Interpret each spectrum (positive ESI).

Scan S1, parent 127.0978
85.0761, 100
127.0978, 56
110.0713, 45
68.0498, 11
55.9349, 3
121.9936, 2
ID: Likely formula C5H10N4 ([M+H]+, ion C5H11N4+). Class: Organonitrogen compounds. Estimated probability 0.87. Observed at 0.3 min.
Peak assignments: m/z 127.0978 C5H11N4+ (precursor); m/z 110.0713 C5H8N3+ (loss of NH3); m/z 85.0761 C4H9N2+ (loss of CH2N2); m/z 68.0498 C4H6N+ (loss of CH5N3)
Chance of each structure for C5H10N4 [M+H]+: 2-(3-cyanopropyl)guanidine, N#CCCCN=C(N)N (0.49); 5,6-dihydro-1H-pyridazine-2-carboximidamide, N=C(N)N1C=CCCN1 (0.04); other (0.47)

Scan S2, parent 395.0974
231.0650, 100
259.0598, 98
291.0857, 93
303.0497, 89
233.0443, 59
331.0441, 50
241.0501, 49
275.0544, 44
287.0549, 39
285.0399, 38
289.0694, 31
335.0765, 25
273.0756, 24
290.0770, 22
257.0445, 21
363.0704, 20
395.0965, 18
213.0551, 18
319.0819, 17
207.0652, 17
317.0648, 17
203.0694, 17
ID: Likely formula C18H18O10 ([M+H]+, ion C18H19O10+). Estimated probability 0.97. Observed at 2.6 min.
Peak assignments: m/z 395.0965 C18H19O10+ (precursor); m/z 363.0704 C17H15O9+ (loss of CH4O); m/z 335.0765 C16H15O8+ (loss of C2H4O2); m/z 331.0441 C16H11O8+ (loss of C2H8O2); m/z 319.0819 C16H15O7+ (loss of C2H4O3); m/z 317.0648 C16H13O7+ (loss of C2H6O3); m/z 303.0497 C15H11O7+ (loss of C3H8O3); m/z 291.0857 C15H15O6+ (loss of C3H4O4); m/z 287.0549 C15H11O6+ (loss of C3H8O4); m/z 285.0399 C15H9O6+ (loss of C3H10O4); m/z 275.0544 C14H11O6+ (loss of C4H8O4); m/z 273.0756 C15H13O5+ (loss of C3H6O5); m/z 259.0598 C14H11O5+ (loss of C4H8O5); m/z 257.0445 C14H9O5+ (loss of C4H10O5); m/z 241.0501 C14H9O4+ (loss of C4H10O6); m/z 233.0443 C12H9O5+ (loss of C6H10O5); m/z 231.0650 C13H11O4+ (loss of C5H8O6); m/z 213.0551 C13H9O3+ (loss of C5H10O7); m/z 207.0652 C11H11O4+ (loss of C7H8O6); m/z 203.0694 C12H11O3+ (loss of C6H8O7)

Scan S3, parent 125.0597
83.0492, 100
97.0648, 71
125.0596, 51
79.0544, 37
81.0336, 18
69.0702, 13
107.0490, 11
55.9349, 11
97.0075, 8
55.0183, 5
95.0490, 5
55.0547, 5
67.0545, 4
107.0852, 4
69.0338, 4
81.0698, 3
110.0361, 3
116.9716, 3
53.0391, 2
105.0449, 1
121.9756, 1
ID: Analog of Benzyl alcohol (OCc1ccccc1); mass difference +15.9949, +O. Ion C7H9O2+, neutral C7H8O2. Suggests an extra oxygen (hydroxylated or oxidized form). The scaffold is a hypothesis. Observed at 2.6 min.
Peak assignments: m/z 125.0596 C7H9O2+ (precursor); m/z 107.0490 C7H7O+ (loss of H2O); m/z 97.0648 C6H9O+ (loss of CO); m/z 95.0490 C6H7O+ (loss of CH2O); m/z 83.0492 C5H7O+ (loss of C2H2O); m/z 81.0698 C6H9+ (loss of CO2); m/z 81.0336 C5H5O+ (loss of C2H4O); m/z 79.0544 C6H7+ (loss of CH2O2); m/z 69.0702 C5H9+ (loss of C2O2); m/z 69.0338 C4H5O+ (loss of C3H4O); m/z 67.0545 C5H7+ (loss of C2H2O2); m/z 55.0547 C4H7+ (loss of C3H2O2); m/z 53.0391 C4H5+ (loss of C3H4O2)

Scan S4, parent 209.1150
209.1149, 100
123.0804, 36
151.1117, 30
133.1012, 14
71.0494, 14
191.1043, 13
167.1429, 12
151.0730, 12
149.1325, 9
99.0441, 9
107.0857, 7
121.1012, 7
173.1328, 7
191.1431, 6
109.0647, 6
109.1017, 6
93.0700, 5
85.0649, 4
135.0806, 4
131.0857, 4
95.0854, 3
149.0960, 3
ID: Ion formula C10H18NaO3+; adduct and structure open. This ion alone may not settle the call. Estimated probability 0.94. Observed at 2.8 min.
Peak assignments: m/z 209.1149 C10H18NaO3+ (precursor); m/z 191.1043 C10H16NaO2+ (loss of H2O); m/z 151.1117 C10H15O+ (loss of H3NaO2); m/z 151.0730 C7H12NaO2+ (loss of C3H6O); m/z 149.0960 C10H13O+ (loss of H5NaO2); m/z 135.0806 C9H11O+ (loss of CH7NaO2); m/z 123.0804 C8H11O+ (loss of C2H7NaO2); m/z 109.1017 C8H13+ (loss of C2H5NaO3); m/z 109.0647 C7H9O+ (loss of C3H9NaO2); m/z 107.0857 C8H11+ (loss of C2H7NaO3); m/z 99.0441 C5H7O2+ (loss of C5H11NaO); m/z 95.0854 C7H11+ (loss of C3H7NaO3); m/z 93.0700 C7H9+ (loss of C3H9NaO3); m/z 85.0649 C5H9O+ (loss of C5H9NaO2); m/z 71.0494 C4H7O+ (loss of C6H11NaO2)

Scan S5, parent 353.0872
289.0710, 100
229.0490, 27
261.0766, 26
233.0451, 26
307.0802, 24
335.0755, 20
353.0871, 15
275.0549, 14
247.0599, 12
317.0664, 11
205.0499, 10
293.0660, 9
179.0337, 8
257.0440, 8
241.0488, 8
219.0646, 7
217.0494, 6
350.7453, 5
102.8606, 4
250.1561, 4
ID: Likely formula C16H16O9 ([M+H]+, ion C16H17O9+). Estimated probability 0.91. Observed at 2.8 min.
Peak assignments: m/z 353.0871 C16H17O9+ (precursor); m/z 335.0755 C16H15O8+ (loss of H2O); m/z 317.0664 C16H13O7+ (loss of 2 H2O); m/z 307.0802 C15H15O7+ (loss of CH2O2); m/z 293.0660 C14H13O7+ (loss of C2H4O2); m/z 289.0710 C15H13O6+ (loss of CH2O2 + H2O); m/z 275.0549 C14H11O6+ (loss of C2H6O3); m/z 261.0766 C14H13O5+ (loss of C2H4O4); m/z 257.0440 C14H9O5+ (loss of C2H8O4); m/z 247.0599 C13H11O5+ (loss of C3H6O4); m/z 241.0488 C14H9O4+ (loss of C2H8O5); m/z 233.0451 C12H9O5+ (loss of C4H8O4); m/z 229.0490 C13H9O4+ (loss of C3H8O5); m/z 219.0646 C12H11O4+ (loss of C4H6O5); m/z 217.0494 C12H9O4+ (loss of C4H8O5); m/z 205.0499 C11H9O4+ (loss of C5H8O5); m/z 179.0337 C9H7O4+ (loss of C7H10O5)

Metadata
Source given for the study: environmental samples
Acquired on: Q Exactive
Method: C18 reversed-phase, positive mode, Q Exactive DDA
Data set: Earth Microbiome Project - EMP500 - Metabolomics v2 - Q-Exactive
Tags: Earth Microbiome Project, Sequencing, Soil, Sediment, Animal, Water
